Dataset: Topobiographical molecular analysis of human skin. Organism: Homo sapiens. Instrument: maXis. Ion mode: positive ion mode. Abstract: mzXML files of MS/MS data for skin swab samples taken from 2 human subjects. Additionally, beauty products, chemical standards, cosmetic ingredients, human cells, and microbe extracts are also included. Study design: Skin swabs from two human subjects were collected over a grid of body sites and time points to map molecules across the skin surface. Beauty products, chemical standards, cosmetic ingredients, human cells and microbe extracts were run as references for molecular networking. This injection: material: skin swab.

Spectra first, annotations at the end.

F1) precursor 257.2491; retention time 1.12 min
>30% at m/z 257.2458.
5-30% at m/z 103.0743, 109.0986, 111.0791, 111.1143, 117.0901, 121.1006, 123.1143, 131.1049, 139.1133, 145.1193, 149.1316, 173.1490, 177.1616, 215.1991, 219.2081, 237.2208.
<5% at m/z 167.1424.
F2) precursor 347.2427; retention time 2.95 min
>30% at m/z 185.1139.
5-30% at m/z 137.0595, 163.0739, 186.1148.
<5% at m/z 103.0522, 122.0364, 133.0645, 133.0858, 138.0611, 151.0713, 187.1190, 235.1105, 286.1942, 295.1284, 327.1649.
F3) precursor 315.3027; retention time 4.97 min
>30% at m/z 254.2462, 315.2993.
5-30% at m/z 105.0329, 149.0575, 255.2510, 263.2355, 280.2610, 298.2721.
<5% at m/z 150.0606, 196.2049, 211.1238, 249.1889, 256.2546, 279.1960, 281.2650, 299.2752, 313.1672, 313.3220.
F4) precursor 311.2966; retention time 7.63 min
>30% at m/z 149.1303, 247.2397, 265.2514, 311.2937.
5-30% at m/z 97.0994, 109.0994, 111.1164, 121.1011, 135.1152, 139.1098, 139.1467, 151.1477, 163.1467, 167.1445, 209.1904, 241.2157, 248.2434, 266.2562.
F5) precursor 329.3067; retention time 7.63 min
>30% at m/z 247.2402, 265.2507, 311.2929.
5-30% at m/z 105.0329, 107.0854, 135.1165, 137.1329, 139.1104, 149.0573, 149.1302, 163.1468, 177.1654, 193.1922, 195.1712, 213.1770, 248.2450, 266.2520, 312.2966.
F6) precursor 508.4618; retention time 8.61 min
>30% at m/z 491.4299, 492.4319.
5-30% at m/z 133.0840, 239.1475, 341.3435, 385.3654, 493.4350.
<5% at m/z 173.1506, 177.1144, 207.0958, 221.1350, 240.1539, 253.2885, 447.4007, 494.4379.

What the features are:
F1 (257.2491): The ion is C16H33O2+. May be an in-source fragment.
Fragment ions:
- m/z 103.0743 C5H11O2+
- m/z 111.0791 C7H11O+
- m/z 111.1143 C8H15+
- m/z 117.0901 C6H13O2+
- m/z 121.1006 C9H13+
- m/z 123.1143 C9H15+
- m/z 131.1049 C7H15O2+
- m/z 177.1616 C13H21+
- m/z 215.1991 C13H27O2+
- m/z 257.2458 precursor
F2 (347.2427): The ion is C16H36NaO6+. Class: Organooxygen compounds.
Fragment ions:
- m/z 185.1139 C8H18NaO3+
F3 (315.3027): C18H39N2O2+; most likely C18H38N2O2 as [M+H]+. No structure assigned.
Fragment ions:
- m/z 254.2462 C16H32NO+
- m/z 280.2610 C18H34NO+
- m/z 298.2721 C18H36NO2+
- m/z 315.2993 precursor
Chance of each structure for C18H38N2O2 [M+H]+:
- N-[2-(2-hydroxyethylamino)ethyl]tetradecanamide, CCCCCCCCCCCCCC(=O)NCCNCCO 30%
- N-(2-aminoethyl)-N-(2-hydroxyethyl)tetradecanamide, CCCCCCCCCCCCCC(=O)N(CCN)CCO 7%
- other 63%
F4 (311.2966): C20H39O2+; most likely C20H38O2 as [M+H]+. No structure assigned. Class: Fatty Acyls.
Fragment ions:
- m/z 97.0994 C7H13+
- m/z 109.0994 C8H13+
- m/z 111.1164 C8H15+
- m/z 121.1011 C9H13+
- m/z 135.1152 C10H15+
- m/z 139.1098 C9H15O+
- m/z 139.1467 C10H19+
- m/z 149.1303 C11H17+
- m/z 151.1477 C11H19+
- m/z 163.1467 C12H19+
- m/z 209.1904 C14H25O+
- m/z 241.2157 C15H29O2+
- m/z 247.2397 C18H31+
- m/z 265.2514 C18H33O+
- m/z 311.2937 precursor
F5 (329.3067): C20H41O3+; most likely C20H40O3 as [M+H]+. No structure assigned. Class: Fatty Acyls.
Fragment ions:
- m/z 107.0854 C8H11+
- m/z 135.1165 C10H15+
- m/z 137.1329 C10H17+
- m/z 139.1104 C9H15O+
- m/z 149.1302 C11H17+
- m/z 163.1468 C12H19+
- m/z 247.2402 C18H31+
- m/z 265.2507 C18H33O+
- m/z 311.2929 C20H39O2+
Chance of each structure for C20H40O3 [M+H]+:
- ethyl 12-hydroxyoctadecanoate, CCCCCCC(O)CCCCCCCCCCC(=O)OCC 9%
- ethyl 10-hydroxyoctadecanoate, CCCCCCCCC(O)CCCCCCCCC(=O)OCC 7%
- ethyl 9-hydroxyoctadecanoate, CCCCCCCCCC(O)CCCCCCCC(=O)OCC 6%
- other 78%
F6 (508.4618): C28H62NO6+; most likely C28H58O6 as [M+NH4]+. No structure assigned. Class: Organooxygen compounds.
Fragment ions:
- m/z 239.1475 C10H23O6+
- m/z 491.4299 C28H59O6+
Chance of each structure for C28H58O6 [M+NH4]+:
- 2-[2-[2-[2-(2-octadecoxyethoxy)ethoxy]ethoxy]ethoxy]ethanol, CCCCCCCCCCCCCCCCCCOCCOCCOCCOCCOCCO 44%
- other 56%
